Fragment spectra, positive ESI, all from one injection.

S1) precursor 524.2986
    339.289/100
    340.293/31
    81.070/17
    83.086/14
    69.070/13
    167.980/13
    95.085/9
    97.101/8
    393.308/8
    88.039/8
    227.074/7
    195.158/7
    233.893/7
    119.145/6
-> Composition C24H47NO9P+; not identified further. Likely class: Glycerophospholipids. Eluted at 5.0 min.
Fragment ions: 339.289 C21H39O3+ | 97.101 C7H13+ | 95.085 C7H11+ | 88.039 C3H6NO2+ | 83.086 C6H11+ | 81.070 C6H9+ | 69.070 C5H9+

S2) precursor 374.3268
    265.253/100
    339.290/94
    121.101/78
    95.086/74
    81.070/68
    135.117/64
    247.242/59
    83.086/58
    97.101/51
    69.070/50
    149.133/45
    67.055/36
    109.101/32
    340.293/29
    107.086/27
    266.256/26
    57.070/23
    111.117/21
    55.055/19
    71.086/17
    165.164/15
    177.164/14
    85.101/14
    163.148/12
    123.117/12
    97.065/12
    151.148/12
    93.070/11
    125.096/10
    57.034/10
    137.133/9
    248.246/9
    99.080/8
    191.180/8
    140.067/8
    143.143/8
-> Composition C21H44NO4+; not identified further. Likely class: Glycerolipids. Eluted at 6.4 min.
Fragment ions: 339.290 C21H39O3+ | 265.253 C18H33O+ | 247.242 C18H31+ | 191.180 C14H23+ | 177.164 C13H21+ | 165.164 C12H21+ | 163.148 C12H19+ | 151.148 C11H19+ | 149.133 C11H17+ | 143.143 C9H19O+ | 137.133 C10H17+ | 135.117 C10H15+ | 125.096 C8H13O+ | 123.117 C9H15+ | 121.101 C9H13+ | 111.117 C8H15+ | 109.101 C8H13+ | 107.086 C8H11+ | 99.080 C6H11O+ | 97.101 C7H13+ | 97.065 C6H9O+ | 95.086 C7H11+ | 93.070 C7H9+ | 85.101 C6H13+ | 83.086 C6H11+ | 81.070 C6H9+ | 71.086 C5H11+ | 69.070 C5H9+ | 67.055 C5H7+ | 57.070 C4H9+ | 57.034 C3H5O+ | 55.055 C4H7+

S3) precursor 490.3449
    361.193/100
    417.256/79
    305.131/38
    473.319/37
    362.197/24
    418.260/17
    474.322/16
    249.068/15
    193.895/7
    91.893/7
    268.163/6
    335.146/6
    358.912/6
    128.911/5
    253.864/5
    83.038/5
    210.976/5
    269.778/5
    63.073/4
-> Composition C29H49NO3P+; not identified further. This ion alone may not settle the call. Eluted at 7.2 min.
Fragment ions: 473.319 C29H46O3P+ | 417.256 C25H38O3P+ | 361.193 C21H30O3P+ | 305.131 C17H22O3P+ | 249.068 C13H14O3P+

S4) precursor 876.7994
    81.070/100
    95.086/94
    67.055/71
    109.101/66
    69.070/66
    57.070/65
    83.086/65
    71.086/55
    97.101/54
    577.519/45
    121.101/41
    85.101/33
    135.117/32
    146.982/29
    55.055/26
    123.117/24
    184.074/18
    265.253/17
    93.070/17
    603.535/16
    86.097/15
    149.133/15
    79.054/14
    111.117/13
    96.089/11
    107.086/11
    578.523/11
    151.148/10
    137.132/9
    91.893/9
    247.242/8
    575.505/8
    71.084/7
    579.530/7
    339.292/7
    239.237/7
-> Composition C55H106NO6+; not identified further. Likely class: Glycerolipids. Eluted at 8.1 min.
Fragment ions: 603.535 C39H71O4+ | 577.519 C37H69O4+ | 575.505 C37H67O4+ | 265.253 C18H33O+ | 247.242 C18H31+ | 239.237 C16H31O+ | 184.074 C9H12O4+• | 151.148 C11H19+ | 149.133 C11H17+ | 137.132 C10H17+ | 135.117 C10H15+ | 123.117 C9H15+ | 121.101 C9H13+ | 111.117 C8H15+ | 109.101 C8H13+ | 107.086 C8H11+ | 97.101 C7H13+ | 95.086 C7H11+ | 93.070 C7H9+ | 85.101 C6H13+ | 83.086 C6H11+ | 81.070 C6H9+ | 79.054 C6H7+ | 71.086 C5H11+ | 69.070 C5H9+ | 67.055 C5H7+ | 57.070 C4H9+ | 55.055 C4H7+

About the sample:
Species: Homo sapiens
Mass spectrometer: Q Exactive
Material: human milk
Repository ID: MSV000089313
